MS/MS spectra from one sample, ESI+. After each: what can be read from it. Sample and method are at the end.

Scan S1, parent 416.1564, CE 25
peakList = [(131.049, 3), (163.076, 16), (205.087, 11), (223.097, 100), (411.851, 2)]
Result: Likely formula C18H22O10 ([M+NH4]+, ion C18H26NO10+). Class: Organooxygen compounds. Estimated probability 0.95.
Peaks: m/z 163.076 C10H11O2+; m/z 205.087 C12H13O3+; m/z 223.097 C12H15O4+ loss of C6H11NO6
Possible structures for C18H22O10 [M+NH4]+ (probability): 25% COc1cc(CC2CCC(=O)O2)ccc1OC1OC(C(=O)O)C(O)C(O)C1O; 7% COc1ccc(CC2CCC(=O)O2)cc1OC1OC(C(=O)O)C(O)C(O)C1O; 68% not listed

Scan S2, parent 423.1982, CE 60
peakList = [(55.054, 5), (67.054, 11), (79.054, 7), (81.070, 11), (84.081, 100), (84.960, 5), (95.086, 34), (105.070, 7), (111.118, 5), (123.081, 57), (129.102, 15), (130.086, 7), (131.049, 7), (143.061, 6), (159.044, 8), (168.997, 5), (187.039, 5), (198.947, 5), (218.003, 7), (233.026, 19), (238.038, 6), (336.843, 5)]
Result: Composition C17H31N2O10+; not identified further. This ion alone may not settle the call. Estimated probability 0.93.
Peaks: m/z 55.054 C4H7+; m/z 67.054 C5H7+; m/z 79.054 C6H7+; m/z 81.070 C6H9+; m/z 84.081 C5H10N+; m/z 95.086 C7H11+; m/z 105.070 C8H9+; m/z 123.081 C8H11O+; m/z 129.102 C6H13N2O+; m/z 130.086 C6H12NO2+; m/z 131.049 C9H7O+; m/z 143.061 C9H7N2+; m/z 159.044 C10H7O2+; m/z 187.039 C11H7O3+; m/z 233.026 C3H9N2O10+ loss of C14H22

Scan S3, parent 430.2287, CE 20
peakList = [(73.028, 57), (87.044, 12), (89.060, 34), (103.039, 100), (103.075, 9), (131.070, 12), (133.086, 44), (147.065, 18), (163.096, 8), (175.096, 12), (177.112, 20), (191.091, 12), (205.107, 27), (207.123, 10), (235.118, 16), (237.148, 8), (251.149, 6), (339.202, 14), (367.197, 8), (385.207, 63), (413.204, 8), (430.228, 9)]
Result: Likely formula C17H32O11 ([M+NH4]+, ion C17H36NO11+). Class: Carboxylic acids and derivatives. Estimated probability 0.94.
Peaks: m/z 73.028 C3H5O2+; m/z 87.044 C4H7O2+; m/z 89.060 C4H9O2+; m/z 103.039 C4H7O3+; m/z 103.075 C5H11O2+; m/z 131.070 C6H11O3+; m/z 133.086 C6H13O3+; m/z 147.065 C6H11O4+; m/z 163.096 C7H15O4+; m/z 175.096 C8H15O4+; m/z 177.112 C8H17O4+; m/z 191.091 C8H15O5+; m/z 205.107 C9H17O5+; m/z 207.123 C9H19O5+; m/z 235.118 C10H19O6+ loss of C7H17NO5; m/z 237.148 C14H21O3+ loss of C3H15NO8; m/z 251.149 C11H23O6+ loss of C6H13NO5; m/z 339.202 C15H31O8+ loss of C2H5NO3; m/z 367.197 C16H31O9+ loss of CH5NO2; m/z 385.207 C16H33O10+ loss of CH3NO; m/z 430.228 C17H36NO11+ precursor

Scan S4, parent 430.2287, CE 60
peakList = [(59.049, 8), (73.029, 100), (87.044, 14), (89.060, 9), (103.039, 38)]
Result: Likely formula C17H32O11 ([M+NH4]+, ion C17H36NO11+). Estimated probability 0.71.
Peaks: m/z 59.049 C3H7O+; m/z 73.029 C3H5O2+; m/z 87.044 C4H7O2+; m/z 89.060 C4H9O2+; m/z 103.039 C4H7O3+
Possible structures for C17H32O11 [M+NH4]+ (probability): 24% COC(=O)COCCOCCOCCOCCOCCOCCOCC(=O)O; 4% O=COCCOCCOCCOCCOCCOCCOCCOCC(=O)O (in silico); 72% not listed

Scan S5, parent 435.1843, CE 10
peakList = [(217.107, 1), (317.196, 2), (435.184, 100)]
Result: Likely formula C17H32O11 ([M+Na]+, ion C17H32NaO11+). Class: Carboxylic acids and derivatives. This ion alone may not settle the call. Estimated probability 0.91.
Peaks: m/z 217.107 C10H17O5+; m/z 317.196 C16H29O6+ loss of CH3NaO5; m/z 435.184 C17H32NaO11+ precursor

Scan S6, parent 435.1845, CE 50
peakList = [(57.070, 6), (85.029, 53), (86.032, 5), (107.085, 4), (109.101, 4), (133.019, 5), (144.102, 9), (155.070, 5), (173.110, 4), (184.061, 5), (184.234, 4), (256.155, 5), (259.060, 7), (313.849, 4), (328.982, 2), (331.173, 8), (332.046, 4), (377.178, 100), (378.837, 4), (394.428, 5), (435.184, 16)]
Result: Likely formula C17H32O11 ([M+Na]+, ion C17H32NaO11+). Class: Carboxylic acids and derivatives. This ion alone may not settle the call. Estimated probability 0.91.
Peaks: m/z 57.070 C4H9+; m/z 85.029 C4H5O2+; m/z 155.070 C8H11O3+; m/z 331.173 C14H28NaO7+ loss of C3H4O4; m/z 377.178 C15H30NaO9+ loss of C2H2O2; m/z 435.184 C17H32NaO11+ precursor

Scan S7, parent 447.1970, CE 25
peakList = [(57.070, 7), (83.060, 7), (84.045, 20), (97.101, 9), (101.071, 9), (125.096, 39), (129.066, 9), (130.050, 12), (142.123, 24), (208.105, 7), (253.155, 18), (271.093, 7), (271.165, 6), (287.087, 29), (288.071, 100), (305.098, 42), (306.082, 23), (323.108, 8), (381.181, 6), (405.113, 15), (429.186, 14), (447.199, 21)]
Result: Composition C19H31N2O10+; not identified further. Class: Carboxylic acids and derivatives. Estimated probability 0.99.
Peaks: m/z 57.070 C4H9+; m/z 83.060 C4H7N2+; m/z 84.045 C4H6NO+; m/z 97.101 C7H13+; m/z 101.071 C4H9N2O+; m/z 125.096 C8H13O+; m/z 129.066 C5H9N2O2+; m/z 130.050 C5H8NO3+; m/z 142.123 C8H16NO+; m/z 253.155 C13H21N2O3+ loss of C6H10O7; m/z 271.093 C11H15N2O6+ loss of C8H16O4; m/z 271.165 C13H23N2O4+ loss of C6H8O6; m/z 287.087 C11H15N2O7+ loss of C8H16O3; m/z 288.071 C11H14NO8+ loss of C8H17NO2; m/z 305.098 C11H17N2O8+ loss of C8H14O2; m/z 306.082 C11H16NO9+ loss of C8H15NO; m/z 323.108 C11H19N2O9+ loss of C8H12O; m/z 447.199 C19H31N2O10+ precursor

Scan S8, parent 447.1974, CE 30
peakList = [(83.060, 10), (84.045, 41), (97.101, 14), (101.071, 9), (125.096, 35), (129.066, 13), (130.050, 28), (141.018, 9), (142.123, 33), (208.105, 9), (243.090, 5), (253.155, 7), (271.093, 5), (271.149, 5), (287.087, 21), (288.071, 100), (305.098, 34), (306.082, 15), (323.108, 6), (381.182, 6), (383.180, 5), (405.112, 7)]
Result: Composition C19H31N2O10+; not identified further. Class: Carboxylic acids and derivatives. Estimated probability 0.99.
Peaks: m/z 83.060 C4H7N2+; m/z 84.045 C4H6NO+; m/z 97.101 C7H13+; m/z 101.071 C4H9N2O+; m/z 125.096 C8H13O+; m/z 129.066 C5H9N2O2+; m/z 130.050 C5H8NO3+; m/z 141.018 C6H5O4+; m/z 142.123 C8H16NO+; m/z 253.155 C13H21N2O3+ loss of C6H10O7; m/z 271.093 C11H15N2O6+ loss of C8H16O4; m/z 287.087 C11H15N2O7+ loss of C8H16O3; m/z 288.071 C11H14NO8+ loss of C8H17NO2; m/z 305.098 C11H17N2O8+ loss of C8H14O2; m/z 306.082 C11H16NO9+ loss of C8H15NO; m/z 323.108 C11H19N2O9+ loss of C8H12O

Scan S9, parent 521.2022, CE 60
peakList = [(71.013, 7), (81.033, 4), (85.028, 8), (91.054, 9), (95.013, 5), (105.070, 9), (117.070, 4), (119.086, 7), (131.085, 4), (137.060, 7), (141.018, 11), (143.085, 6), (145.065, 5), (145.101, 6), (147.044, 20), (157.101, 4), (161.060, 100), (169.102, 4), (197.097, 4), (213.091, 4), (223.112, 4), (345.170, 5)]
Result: Best ion formula, uncertain: C26H33O11+. Estimated probability 0.82.
Peaks: m/z 71.013 C3H3O2+; m/z 85.028 C4H5O2+; m/z 91.054 C7H7+; m/z 95.013 C5H3O2+; m/z 105.070 C8H9+; m/z 119.086 C9H11+; m/z 131.085 C10H11+; m/z 137.060 C8H9O2+; m/z 141.018 C6H5O4+; m/z 143.085 C11H11+; m/z 145.065 C10H9O+; m/z 145.101 C11H13+; m/z 147.044 C9H7O2+; m/z 161.060 C10H9O2+; m/z 197.097 C14H13O+; m/z 213.091 C14H13O2+; m/z 345.170 C20H25O5+ loss of C6H8O6

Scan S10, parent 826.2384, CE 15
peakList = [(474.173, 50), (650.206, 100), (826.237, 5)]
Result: Likely formula C40H43NO16S ([M+H]+, ion C40H44NO16S+). Class: Organooxygen compounds. Estimated probability 0.90.
Peaks: m/z 474.173 C28H28NO4S+; m/z 650.206 C34H36NO10S+ loss of C6H8O6; m/z 826.237 C40H44NO16S+ precursor
Possible structures for C40H43NO16S [M+H]+ (probability): 7% O=C(c1ccc(OCCN2CCCCC2)cc1)c1c(-c2ccc(O)cc2)sc2cc(OC3OC(C(=O)OC4OC(C(=O)O)C(O)C(O)C4O)C(O)C(O)C3O)ccc12 (in silico); 7% O=C(c1ccc(OCCN2CCCCC2)cc1)c1c(-c2ccc(OC3OC(C(=O)OC4OC(C(=O)O)C(O)C(O)C4O)C(O)C(O)C3O)cc2)sc2cc(O)ccc12 (in silico); 6% O=C(c1ccc(OCCN2CCCCC2)cc1)c1c(-c2ccc(OC3OC(C(=O)O)C(O)C(O)C3O)cc2)sc2cc(OC3OC(C(=O)O)C(O)C(O)C3O)ccc12; 80% not listed

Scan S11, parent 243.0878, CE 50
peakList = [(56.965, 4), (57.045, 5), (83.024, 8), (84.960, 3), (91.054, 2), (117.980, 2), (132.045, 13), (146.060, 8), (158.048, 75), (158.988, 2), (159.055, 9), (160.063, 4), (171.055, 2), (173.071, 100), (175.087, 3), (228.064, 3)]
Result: Likely formula C12H10N4O2 ([M+H]+, ion C12H11N4O2+). Estimated probability 0.96.
Peaks: m/z 57.045 C2H5N2+ loss of C10H6N2O2; m/z 83.024 C3H3N2O+ loss of C9H8N2O; m/z 132.045 C8H6NO+ loss of C4H5N3O; m/z 146.060 C9H8NO+ loss of C3H3N3O; m/z 158.048 C9H6N2O+•; m/z 159.055 C9H7N2O+ loss of C3H4N2O; m/z 173.071 C10H9N2O+ loss of C2H2N2O

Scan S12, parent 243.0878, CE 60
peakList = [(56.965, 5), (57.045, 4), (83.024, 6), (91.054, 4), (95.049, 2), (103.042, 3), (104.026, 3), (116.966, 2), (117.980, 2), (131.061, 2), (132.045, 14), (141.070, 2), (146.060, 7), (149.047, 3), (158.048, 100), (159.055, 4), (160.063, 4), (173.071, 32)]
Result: Likely formula C12H10N4O2 ([M+H]+, ion C12H11N4O2+). Estimated probability 0.93.
Peaks: m/z 83.024 C3H3N2O+ loss of C9H8N2O; m/z 132.045 C8H6NO+ loss of C4H5N3O; m/z 146.060 C9H8NO+ loss of C3H3N3O; m/z 158.048 C9H6N2O+•; m/z 159.055 C9H7N2O+ loss of C3H4N2O; m/z 173.071 C10H9N2O+ loss of C2H2N2O

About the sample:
Organism listed for the study: Homo sapiens
Data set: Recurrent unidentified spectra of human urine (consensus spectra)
